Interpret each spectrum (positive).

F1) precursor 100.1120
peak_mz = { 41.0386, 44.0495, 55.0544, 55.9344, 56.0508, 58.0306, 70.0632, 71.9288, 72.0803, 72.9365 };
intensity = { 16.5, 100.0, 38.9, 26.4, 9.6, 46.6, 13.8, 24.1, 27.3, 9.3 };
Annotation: C6H14N+; most likely C6H13N as [M+H]+. No structure assigned.
Chance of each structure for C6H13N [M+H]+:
- CC1CCCCN1 0.13
- Cyclohexylamine, NC1CCCCC1 0.06
- 2,5-dimethylpyrrolidine, CC1CCC(C)N1 0.03
- not listed 0.78
Fragment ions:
- m/z 41.0386 C3H5+ (loss of C3H9N)
- m/z 44.0495 C2H6N+ (loss of C4H8)
- m/z 55.0544 C4H7+ (loss of C2H7N)
- m/z 72.0803 C4H10N+ (loss of C2H4)

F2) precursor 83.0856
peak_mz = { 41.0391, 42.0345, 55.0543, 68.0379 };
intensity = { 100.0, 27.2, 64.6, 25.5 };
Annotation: Ion formula C6H11+; adduct and structure open.
Fragment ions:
- m/z 41.0391 C3H5+ (loss of C3H6)
- m/z 55.0543 C4H7+ (loss of C2H4)

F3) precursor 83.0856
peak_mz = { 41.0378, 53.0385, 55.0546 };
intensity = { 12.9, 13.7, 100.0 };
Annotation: Ion formula C6H11+; adduct and structure open.
Fragment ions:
- m/z 41.0378 C3H5+ (loss of C3H6)
- m/z 53.0385 C4H5+ (loss of C2H6)
- m/z 55.0546 C4H7+ (loss of C2H4)

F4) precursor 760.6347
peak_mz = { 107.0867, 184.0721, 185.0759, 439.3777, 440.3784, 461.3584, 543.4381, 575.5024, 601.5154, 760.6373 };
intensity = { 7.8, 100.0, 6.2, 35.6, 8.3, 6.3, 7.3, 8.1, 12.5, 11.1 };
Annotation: Not annotated.

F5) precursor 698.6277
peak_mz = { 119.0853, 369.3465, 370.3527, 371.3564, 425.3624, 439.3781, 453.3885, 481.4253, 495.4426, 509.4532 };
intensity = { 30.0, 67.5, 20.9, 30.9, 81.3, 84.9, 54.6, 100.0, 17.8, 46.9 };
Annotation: Lipid: TG 39:0 (C42H80O6, [M+NH4]+). Only the total of carbons and double bonds is known.
Fragment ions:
- m/z 119.0853 C9H11+
- m/z 425.3624 C26H49O4+
- m/z 439.3781 C27H51O4+
- m/z 481.4253 C30H57O4+
- m/z 495.4426 C31H59O4+
- m/z 509.4532 C32H61O4+

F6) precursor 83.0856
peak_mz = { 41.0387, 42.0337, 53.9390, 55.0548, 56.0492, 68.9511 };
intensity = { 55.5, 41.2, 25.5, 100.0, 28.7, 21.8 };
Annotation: Ion formula C6H11+; adduct and structure open.
Fragment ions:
- m/z 41.0387 C3H5+ (loss of C3H6)
- m/z 55.0548 C4H7+ (loss of C2H4)

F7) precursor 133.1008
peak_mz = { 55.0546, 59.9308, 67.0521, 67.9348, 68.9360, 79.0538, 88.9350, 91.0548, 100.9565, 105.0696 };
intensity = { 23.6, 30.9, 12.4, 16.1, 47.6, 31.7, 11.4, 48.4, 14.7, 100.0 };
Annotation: Ion formula C10H13+; adduct and structure open.
Fragment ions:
- m/z 55.0546 C4H7+ (loss of C6H6)
- m/z 79.0538 C6H7+ (loss of C4H6)
- m/z 91.0548 C7H7+ (loss of C3H6)
- m/z 105.0696 C8H9+ (loss of C2H4)

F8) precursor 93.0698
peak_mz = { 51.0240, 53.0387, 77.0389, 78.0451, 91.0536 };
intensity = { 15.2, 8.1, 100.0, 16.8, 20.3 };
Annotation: Ion formula C7H9+; adduct and structure open.
Fragment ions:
- m/z 53.0387 C4H5+ (loss of C3H4)
- m/z 77.0389 C6H5+ (loss of CH4)

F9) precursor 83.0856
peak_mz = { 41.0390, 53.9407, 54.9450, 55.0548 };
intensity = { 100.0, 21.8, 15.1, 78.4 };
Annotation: Ion formula C6H11+; adduct and structure open.
Fragment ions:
- m/z 41.0390 C3H5+ (loss of C3H6)
- m/z 55.0548 C4H7+ (loss of C2H4)

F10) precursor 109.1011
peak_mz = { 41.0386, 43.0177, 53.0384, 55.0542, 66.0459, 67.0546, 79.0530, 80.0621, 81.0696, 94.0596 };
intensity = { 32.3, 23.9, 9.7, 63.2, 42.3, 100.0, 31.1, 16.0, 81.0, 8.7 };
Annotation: Ion formula C8H13+; adduct and structure open.
Fragment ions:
- m/z 41.0386 C3H5+ (loss of C5H8)
- m/z 53.0384 C4H5+ (loss of C4H8)
- m/z 55.0542 C4H7+ (loss of C4H6)
- m/z 67.0546 C5H7+ (loss of C3H6)
- m/z 81.0696 C6H9+ (loss of C2H4)

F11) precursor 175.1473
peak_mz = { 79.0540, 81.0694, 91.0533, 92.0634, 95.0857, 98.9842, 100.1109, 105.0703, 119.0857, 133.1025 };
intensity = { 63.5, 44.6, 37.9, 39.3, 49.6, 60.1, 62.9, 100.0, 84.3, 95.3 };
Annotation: Ion formula C13H19+; adduct and structure open.
Fragment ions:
- m/z 79.0540 C6H7+ (loss of C7H12)
- m/z 81.0694 C6H9+ (loss of C7H10)
- m/z 91.0533 C7H7+ (loss of C6H12)
- m/z 95.0857 C7H11+ (loss of C6H8)
- m/z 105.0703 C8H9+ (loss of C5H10)
- m/z 119.0857 C9H11+ (loss of C4H8)

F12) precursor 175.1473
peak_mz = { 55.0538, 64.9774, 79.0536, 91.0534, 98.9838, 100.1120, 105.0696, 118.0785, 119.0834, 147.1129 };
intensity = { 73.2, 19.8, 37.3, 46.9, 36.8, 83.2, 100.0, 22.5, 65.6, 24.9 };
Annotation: Ion formula C13H19+; adduct and structure open.
Fragment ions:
- m/z 55.0538 C4H7+
- m/z 79.0536 C6H7+ (loss of C7H12)
- m/z 91.0534 C7H7+ (loss of C6H12)
- m/z 105.0696 C8H9+ (loss of C5H10)
- m/z 118.0785 C9H10+•

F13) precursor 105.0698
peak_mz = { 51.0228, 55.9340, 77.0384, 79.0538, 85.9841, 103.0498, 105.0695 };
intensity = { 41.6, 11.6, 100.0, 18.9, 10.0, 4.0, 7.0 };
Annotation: Ion formula C8H9+; adduct and structure open.
Fragment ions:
- m/z 51.0228 C4H3+ (loss of C4H6)
- m/z 77.0384 C6H5+ (loss of C2H4)
- m/z 79.0538 C6H7+ (loss of C2H2)
- m/z 105.0695 precursor

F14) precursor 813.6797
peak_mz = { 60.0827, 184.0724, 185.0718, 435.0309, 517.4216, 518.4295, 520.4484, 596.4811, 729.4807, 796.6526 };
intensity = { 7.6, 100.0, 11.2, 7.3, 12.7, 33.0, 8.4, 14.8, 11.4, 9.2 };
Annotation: SM 42:2;O2, C47H93N2O6P, [M+H]+; sphingomyelin by its class-specific fragments. Sum composition; the individual chains are not resolved.
Fragment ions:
- m/z 184.0724 C5H15NO4P+
- m/z 520.4484 C29H63NO4P+
- m/z 596.4811 C35H67NO4P+
- m/z 796.6526 C47H91NO6P+ (loss of NH3)

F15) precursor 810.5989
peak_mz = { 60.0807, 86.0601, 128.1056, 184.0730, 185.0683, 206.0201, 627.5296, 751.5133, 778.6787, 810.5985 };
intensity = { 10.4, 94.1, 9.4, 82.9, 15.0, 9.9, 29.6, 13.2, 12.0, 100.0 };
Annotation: Fragments are those of a phosphatidylcholine. Mass fits PC 38:4, C46H84NO8P, as [M+H]+. Sum composition; the individual chains are not resolved.
Fragment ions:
- m/z 60.0807 C3H10N+
- m/z 86.0601 C4H8NO+
- m/z 184.0730 C5H15NO4P+
- m/z 185.0683 C8H11NO4+•
- m/z 206.0201 C6H9NO5P+
- m/z 810.5985 precursor

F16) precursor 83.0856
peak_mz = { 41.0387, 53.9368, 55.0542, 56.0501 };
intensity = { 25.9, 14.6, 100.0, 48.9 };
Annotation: Ion formula C6H11+; adduct and structure open.
Fragment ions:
- m/z 41.0387 C3H5+ (loss of C3H6)
- m/z 55.0542 C4H7+ (loss of C2H4)

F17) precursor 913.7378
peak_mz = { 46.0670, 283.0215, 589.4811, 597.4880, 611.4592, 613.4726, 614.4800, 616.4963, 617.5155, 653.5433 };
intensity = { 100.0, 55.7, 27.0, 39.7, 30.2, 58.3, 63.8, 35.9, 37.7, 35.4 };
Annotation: Unknown.

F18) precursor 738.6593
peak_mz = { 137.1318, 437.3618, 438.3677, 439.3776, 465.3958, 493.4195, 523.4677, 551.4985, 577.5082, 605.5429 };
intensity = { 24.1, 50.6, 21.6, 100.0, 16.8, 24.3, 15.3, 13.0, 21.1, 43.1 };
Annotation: Ion formula C45H88NO6+; adduct and structure open. Class: Glycerolipids.
Fragment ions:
- m/z 137.1318 C10H17+
- m/z 437.3618 C27H49O4+
- m/z 439.3776 C27H51O4+
- m/z 577.5082 C36H67NO4+•

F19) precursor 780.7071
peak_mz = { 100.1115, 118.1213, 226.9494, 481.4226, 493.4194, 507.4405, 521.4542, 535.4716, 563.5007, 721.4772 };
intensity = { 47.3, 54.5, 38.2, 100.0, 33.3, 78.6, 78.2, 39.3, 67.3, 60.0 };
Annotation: Ion formula C48H94NO6+; adduct and structure open. Class: Glycerolipids.
Fragment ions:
- m/z 481.4226 C30H57O4+
- m/z 507.4405 C32H59O4+
- m/z 521.4542 C33H61O4+
- m/z 535.4716 C34H63O4+
- m/z 563.5007 C36H67O4+

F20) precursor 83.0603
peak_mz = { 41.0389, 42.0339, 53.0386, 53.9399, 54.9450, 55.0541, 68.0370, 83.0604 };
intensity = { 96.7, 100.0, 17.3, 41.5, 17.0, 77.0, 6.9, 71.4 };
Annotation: Ion formula C4H7N2+; adduct and structure open.
Fragment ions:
- m/z 41.0389 C3H5+ (loss of CH2N2)
- m/z 42.0339 C2H4N+ (loss of C2H3N)
- m/z 83.0604 precursor

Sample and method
Organism or sample type: Homo sapiens
MS platform: 6545 Q-TOF LC/MS
Data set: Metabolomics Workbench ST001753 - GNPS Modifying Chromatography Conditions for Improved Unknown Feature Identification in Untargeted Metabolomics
Keywords: GNPS
MassIVE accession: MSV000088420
